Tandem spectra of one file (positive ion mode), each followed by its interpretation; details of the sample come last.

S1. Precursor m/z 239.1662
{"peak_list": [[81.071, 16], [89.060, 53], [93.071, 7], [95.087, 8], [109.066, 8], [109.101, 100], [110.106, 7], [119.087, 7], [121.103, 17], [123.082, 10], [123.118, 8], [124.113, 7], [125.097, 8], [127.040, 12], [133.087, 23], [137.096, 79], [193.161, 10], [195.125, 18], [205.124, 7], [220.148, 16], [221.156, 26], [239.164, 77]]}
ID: Ion formula C14H23O3+; adduct and structure open. (p = 0.92). Retention 267 s.
Assigned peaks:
- 81.071 = C6H9+
- 93.071 = C7H9+
- 95.087 = C7H11+
- 109.066 = C7H9O+
- 109.101 = C8H13+
- 119.087 = C9H11+
- 123.082 = C8H11O+
- 123.118 = C9H15+
- 125.097 = C8H13O+
- 127.040 = C6H7O3+
- 137.096 = C9H13O+
- 239.164 = C14H23O3+ (precursor)

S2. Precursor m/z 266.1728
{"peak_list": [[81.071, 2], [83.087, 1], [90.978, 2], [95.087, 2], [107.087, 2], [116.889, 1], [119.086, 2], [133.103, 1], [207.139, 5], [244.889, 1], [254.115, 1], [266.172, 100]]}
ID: Ion formula C13H25NNaO3+; adduct and structure open. This ion alone may not settle the call. (p = 0.97). Retention 225 s.
Assigned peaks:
- 81.071 = C6H9+
- 95.087 = C7H11+
- 107.087 = C8H11+
- 119.086 = C9H11+
- 207.139 = C13H19O2+
- 266.172 = C13H25NNaO3+ (precursor)

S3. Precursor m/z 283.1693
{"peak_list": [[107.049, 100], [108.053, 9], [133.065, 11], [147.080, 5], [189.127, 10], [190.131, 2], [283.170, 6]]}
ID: Ion formula C19H23O2+; adduct and structure open. (p = 1.00). Retention 245 s.
Assigned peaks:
- 107.049 = C7H7O+
- 133.065 = C9H9O+
- 147.080 = C10H11O+
- 189.127 = C13H17O+
- 283.170 = C19H23O2+ (precursor)
Possible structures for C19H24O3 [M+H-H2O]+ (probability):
- Centrolobol, Oc1ccc(CCCCC(O)CCc2ccc(O)cc2)cc1 10%
- not listed 90%

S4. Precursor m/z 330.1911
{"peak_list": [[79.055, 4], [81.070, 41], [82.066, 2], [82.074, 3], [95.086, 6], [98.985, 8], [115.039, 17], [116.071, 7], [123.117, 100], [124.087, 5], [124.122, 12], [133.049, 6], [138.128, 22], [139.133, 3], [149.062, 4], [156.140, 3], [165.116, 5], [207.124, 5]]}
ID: Ion C16H28NO6+, likely [M+H]+ of C16H27NO6; structure open. Likely class: Fatty Acyls. (p = 0.97). Retention 282 s.
Assigned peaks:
- 81.070 = C6H9+
- 95.086 = C7H11+
- 115.039 = C5H7O3+
- 116.071 = C5H10NO2+
- 123.117 = C9H15+
- 133.049 = C5H9O4+
- 138.128 = C9H16N+
- 207.124 = C9H19O5+

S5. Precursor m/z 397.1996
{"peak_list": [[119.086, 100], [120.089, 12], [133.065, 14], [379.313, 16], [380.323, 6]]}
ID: Ion formula C24H29O5+; adduct and structure open. (p = 0.96). Retention 295 s.
Assigned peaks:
- 119.086 = C9H11+
- 133.065 = C9H9O+
Possible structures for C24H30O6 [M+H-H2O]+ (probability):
- Dimethyldibenzylidene sorbitol, Cc1ccc(C2OC3COC(c4ccc(C)c(C)c4)OC3C(C(O)CO)O2)cc1C 21%
- Cc1ccc(C)c(C2OC3COC(c4cc(C)ccc4C)OC3C(C(O)CO)O2)c1 7%
- not listed 72%

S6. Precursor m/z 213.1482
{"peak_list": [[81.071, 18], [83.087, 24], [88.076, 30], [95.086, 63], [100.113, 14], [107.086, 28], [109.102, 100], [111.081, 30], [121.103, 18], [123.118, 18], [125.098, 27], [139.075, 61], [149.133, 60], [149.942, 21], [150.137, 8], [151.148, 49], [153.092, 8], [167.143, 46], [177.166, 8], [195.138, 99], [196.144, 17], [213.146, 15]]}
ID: Ion C12H21O3+, likely [M+H]+ of C12H20O3; structure open. (p = 0.92). Retention 281 s.
Assigned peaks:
- 95.086 = C7H11+
- 107.086 = C8H11+
- 109.102 = C8H13+
- 111.081 = C7H11O+
- 139.075 = C8H11O2+
- 149.133 = C11H17+
- 151.148 = C11H19+
- 167.143 = C11H19O+
- 195.138 = C12H19O2+

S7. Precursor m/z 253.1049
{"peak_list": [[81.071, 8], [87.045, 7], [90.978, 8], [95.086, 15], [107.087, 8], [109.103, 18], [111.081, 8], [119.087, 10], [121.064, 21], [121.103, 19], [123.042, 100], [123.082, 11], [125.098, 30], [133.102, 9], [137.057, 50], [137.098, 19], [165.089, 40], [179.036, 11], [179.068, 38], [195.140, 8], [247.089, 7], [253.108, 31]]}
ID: Ion formula C11H18NaO5+; adduct and structure open. This ion alone may not settle the call. (p = 0.94). Retention 210 s.
Assigned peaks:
- 81.071 = C6H9+
- 87.045 = C4H7O2+
- 95.086 = C7H11+
- 107.087 = C8H11+
- 111.081 = C7H11O+
- 121.064 = C8H9O+
- 123.042 = C5H8NaO2+
- 123.082 = C8H11O+
- 133.102 = C10H13+
- 137.057 = C6H10NaO2+
- 165.089 = C8H14NaO2+
- 179.068 = C8H12NaO3+
- 253.108 = C11H18NaO5+ (precursor)

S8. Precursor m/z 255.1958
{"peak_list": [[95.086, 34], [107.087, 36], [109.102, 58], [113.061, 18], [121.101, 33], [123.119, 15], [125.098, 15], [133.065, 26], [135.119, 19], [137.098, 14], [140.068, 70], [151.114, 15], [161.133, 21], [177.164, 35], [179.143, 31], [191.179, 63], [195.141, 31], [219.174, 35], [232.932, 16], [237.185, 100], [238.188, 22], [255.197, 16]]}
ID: Ion C15H27O3+, likely [M+H]+ of C15H26O3; structure open. (p = 0.96). Retention 276 s.
Assigned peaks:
- 95.086 = C7H11+
- 109.102 = C8H13+
- 121.101 = C9H13+
- 133.065 = C9H9O+
- 161.133 = C12H17+
- 177.164 = C13H21+
- 179.143 = C12H19O+
- 191.179 = C14H23+
- 219.174 = C15H23O+
- 237.185 = C15H25O2+
- 255.197 = C15H27O3+ (precursor)

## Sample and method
Listed for the study as a whole: Homo sapiens, environmental samples
Mass spectrometer: Orbitrap (Q-Exactive)
Preparation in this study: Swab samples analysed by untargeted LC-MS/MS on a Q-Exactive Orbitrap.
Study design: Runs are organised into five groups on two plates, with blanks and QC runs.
Sample: material: swab
MassIVE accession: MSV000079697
